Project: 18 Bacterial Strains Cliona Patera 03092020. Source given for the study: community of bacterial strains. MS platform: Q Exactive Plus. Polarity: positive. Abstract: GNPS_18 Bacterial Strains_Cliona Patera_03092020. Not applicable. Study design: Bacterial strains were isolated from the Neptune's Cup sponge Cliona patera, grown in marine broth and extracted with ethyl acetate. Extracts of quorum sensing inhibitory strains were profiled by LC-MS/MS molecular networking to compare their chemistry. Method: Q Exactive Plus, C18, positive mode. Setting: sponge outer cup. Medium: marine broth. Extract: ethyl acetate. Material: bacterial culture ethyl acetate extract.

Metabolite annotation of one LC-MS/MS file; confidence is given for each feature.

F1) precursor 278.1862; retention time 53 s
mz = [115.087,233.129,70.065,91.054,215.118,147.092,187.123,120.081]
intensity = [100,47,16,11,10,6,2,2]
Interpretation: C15H24N3O2+ fits the precursor and fragments; [M+H]+ of C15H23N3O2. Structure not assigned.
Peak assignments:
  70.065 C4H8N+
  91.054 C7H7+
  115.087 C5H11N2O+
  147.092 C9H11N2+
  215.118 C13H15N2O+ (loss of C2H9NO)
  233.129 C13H17N2O2+ (loss of C2H7N)

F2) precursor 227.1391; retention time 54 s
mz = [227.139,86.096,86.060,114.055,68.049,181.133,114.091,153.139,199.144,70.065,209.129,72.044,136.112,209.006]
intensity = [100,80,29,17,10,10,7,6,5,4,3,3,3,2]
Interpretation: Level 2: cyclo(L-Leu-L-4-Hyp) | C11H18N2O3 | [M+H]+ | CC(C)CC1NC(=O)C2CC(O)CN2C1=O No standard was run, so an isomer is possible.
Peak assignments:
  68.049 C4H6N+
  86.060 C4H8NO+
  86.096 C5H12N+
  114.055 C5H8NO2+
  114.091 C6H12NO+
  136.112 C9H14N+ (loss of C2H5NO3)
  153.139 C9H17N2+ (loss of C2H2O3)
  181.133 C10H17N2O+ (loss of CH2O2)
  199.144 C10H19N2O2+ (loss of CO)
  227.139 precursor

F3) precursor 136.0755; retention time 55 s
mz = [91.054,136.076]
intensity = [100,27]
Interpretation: Ion formula C8H10NO+; adduct and structure open. May be an in-source fragment. Confidence 1.00.
Peak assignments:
  91.054 C7H7+ (loss of CH3NO)
  136.076 precursor

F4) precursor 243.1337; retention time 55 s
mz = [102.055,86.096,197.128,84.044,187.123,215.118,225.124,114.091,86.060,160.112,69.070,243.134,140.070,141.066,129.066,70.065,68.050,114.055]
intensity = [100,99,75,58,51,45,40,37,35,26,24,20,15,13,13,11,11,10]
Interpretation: Best ion formula, uncertain: C11H19N2O4+. Confidence 0.78.
Peak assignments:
  68.050 C4H6N+
  69.070 C5H9+
  70.065 C4H8N+
  84.044 C4H6NO+
  86.060 C4H8NO+
  86.096 C5H12N+
  102.055 C4H8NO2+
  114.055 C5H8NO2+
  114.091 C6H12NO+
  129.066 C5H9N2O2+
  140.070 C7H10NO2+
  141.066 C6H9N2O2+
  197.128 C10H17N2O2+ (loss of CH2O2)
  225.124 C11H17N2O3+ (loss of H2O)
  243.134 precursor
Ranked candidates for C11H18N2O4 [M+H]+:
  Actinozine A, CC(C)CC1NC(=O)C2(OO)CCCN2C1=O: 0.05
  Matsudipeptide B, CCC(C)C1NC(=O)C2(OO)CCCN2C1=O: 0.05
  none of these: 0.90

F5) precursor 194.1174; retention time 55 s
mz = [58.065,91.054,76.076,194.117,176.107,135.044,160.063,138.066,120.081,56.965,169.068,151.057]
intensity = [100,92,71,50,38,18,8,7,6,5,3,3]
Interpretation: C11H16NO2+; most likely C11H15NO2 as [M+H]+. No structure assigned. Confidence 1.00.
Peak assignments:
  58.065 C3H8N+
  76.076 C3H10NO+
  91.054 C7H7+
  120.081 C8H10N+ (loss of C3H6O2)
  135.044 C8H7O2+ (loss of C3H9N)
  176.107 C11H14NO+ (loss of H2O)
  194.117 precursor
